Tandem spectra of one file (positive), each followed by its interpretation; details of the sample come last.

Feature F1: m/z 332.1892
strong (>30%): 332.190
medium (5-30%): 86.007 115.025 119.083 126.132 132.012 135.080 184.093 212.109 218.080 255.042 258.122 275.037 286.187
No annotation. Retention time: 6.3 min.

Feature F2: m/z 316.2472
strong (>30%): 316.247 [C17H34NO4+ (precursor)]
medium (5-30%): 85.027 [C4H5O2+] 257.174 [C14H25O4+ loss of C3H9N]
weak (<5%): 86.031 144.100 [C7H14NO2+ loss of C10H20O2] 155.142 [C10H19O+ loss of C7H15NO3] 210.124 258.174 273.162
acylcarnitine; CAR 10:0; C17H33NO4; [M+H]+. Retention time: 6.4 min.

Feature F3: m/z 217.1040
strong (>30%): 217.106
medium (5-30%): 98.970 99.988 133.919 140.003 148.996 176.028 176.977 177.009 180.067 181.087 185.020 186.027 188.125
Unassigned. Retention time: 6.6 min.

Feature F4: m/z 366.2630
strong (>30%): 366.263 [C21H36NO4+ (precursor)]
medium (5-30%): 85.028 [C4H5O2+] 121.100 [C9H13+]
weak (<5%): 81.069 [C6H9+] 93.068 [C7H9+] 95.083 107.087 131.087 144.101 [C7H14NO2+] 145.101 [C11H13+] 161.134 163.140 251.126 [C14H19O4+ loss of C7H17N] 305.171
Level 3: CAR 14:3 | C21H35NO4 | [M+H]+. Retention time: 6.8 min.

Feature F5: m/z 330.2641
strong (>30%): 85.027 [C4H5O2+] 298.133 328.141 330.265 [C18H36NO4+ (precursor)]
medium (5-30%): 86.031 163.970 201.091 202.099 208.099 238.111 268.118 275.123 288.141 310.127
[M+H]+ of CAR 11:0, C18H35NO4 (rule-based lipid annotation). Retention time: 6.8 min.

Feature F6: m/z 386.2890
strong (>30%): 386.290 [C21H40NO5+ (precursor)]
medium (5-30%): 85.027 [C4H5O2+]
weak (<5%): 95.083 123.113 143.084 [C11H11+] 144.101 [C7H14NO2+] 145.049 [C6H9O4+] 150.135 183.175 [C12H23O+] 207.167 261.066 309.205 [C18H29O4+ loss of C3H11NO] 327.213 [C18H31O5+ loss of C3H9N] 345.211
Level 3: CAR 14:1;O | C21H39NO5 | [M+H]+. Retention time: 6.9 min.

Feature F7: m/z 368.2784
strong (>30%): 85.028 [C4H5O2+] 368.279 [C21H38NO4+ (precursor)]
medium (5-30%): 97.102 268.114 309.202 [C18H29O4+ loss of C3H9N] 366.266
weak (<5%): 107.087 144.108 149.014 189.165 245.127 260.031 281.111 303.161
Ion formula C21H38NO4+; adduct and structure open. Likely class: Fatty Acyls. Confidence 0.91. Retention time: 7.1 min.

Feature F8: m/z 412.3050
strong (>30%): 412.304 [C23H42NO5+ (precursor)]
medium (5-30%): 85.028 [C4H5O2+]
weak (<5%): 95.085 [C7H11+] 109.102 [C8H13+] 121.096 130.979 144.102 [C7H14NO2+] 145.047 181.122 [C11H17O2+] 191.184 269.201 371.760 397.307 410.298
Fragments are those of a acylcarnitine. Mass fits CAR 16:2;O, C23H41NO5, as [M+H]+. Retention time: 7.1 min.

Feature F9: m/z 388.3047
strong (>30%): 388.305 [C21H42NO5+ (precursor)]
medium (5-30%): 85.027 [C4H5O2+]
weak (<5%): 144.102 [C7H14NO2+] 145.049 [C6H9O4+] 204.123 [C9H18NO4+ loss of C12H24O] 209.192 311.222 [C18H31O4+ loss of C3H11NO]
[M+H]+ of CAR 14:0;O, C21H41NO5 (rule-based lipid annotation). Retention time: 7.1 min.

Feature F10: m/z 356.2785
strong (>30%): 85.027 [C4H5O2+] 356.278 [C20H38NO4+ (precursor)]
medium (5-30%): 297.205 [C17H29O4+ loss of C3H9N]
weak (<5%): 86.030 111.119 117.092 131.031 144.091 195.171 [C13H23O+ loss of C7H15NO3] 209.009 214.104 [C10H16NO4+ loss of C10H22] 275.965 303.751 327.125
Ion formula C20H38NO4+; adduct and structure open. Likely class: Fatty Acyls. Confidence 0.94. Retention time: 7.1 min.

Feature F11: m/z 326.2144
strong (>30%): 81.070 [C6H9+] 109.097 121.098 122.025 [C3H8NO2S+] 137.133 [C10H17+ loss of C8H15NO2S] 149.133 [C11H17+ loss of C7H15NO2S] 326.213 [C18H32NO2S+ (precursor)]
medium (5-30%): 82.073 95.084 [C7H11+] 119.084 [C9H11+] 123.114 135.116 [C10H15+ loss of C8H17NO2S] 205.191 308.090
Ion formula C18H32NO2S+; adduct and structure open. Likely class: Prenol lipids. Confidence 0.98. Retention time: 7.2 min.
Candidates for C18H31NO2S [M+H]+, with the chance of each: S-farnesylcysteine, CC(C)=CCCC(C)=CCCC(C)=CCSCC(N)C(=O)O, p=0.38 | CC(C)=CCCC(C)=CCCC(C)=CCNC(CS)C(=O)O, p=0.05 | CC(C)=CCCC(C)=CCCC(C)=CCSCCC(=O)NO, p=0.05 | not listed, p=0.52

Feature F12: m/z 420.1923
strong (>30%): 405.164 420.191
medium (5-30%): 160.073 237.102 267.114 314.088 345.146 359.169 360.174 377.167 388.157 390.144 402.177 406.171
No confident match or formula. Retention time: 7.3 min.

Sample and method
Organism: Mus musculus
MS platform: Bruker impact HD (Q-TOF)
Study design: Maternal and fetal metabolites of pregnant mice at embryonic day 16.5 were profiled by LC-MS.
Time: embryonic day 16.5
Study: Maternal and fetal metabolites GF/SPF E16.5 (mouse)
Accession: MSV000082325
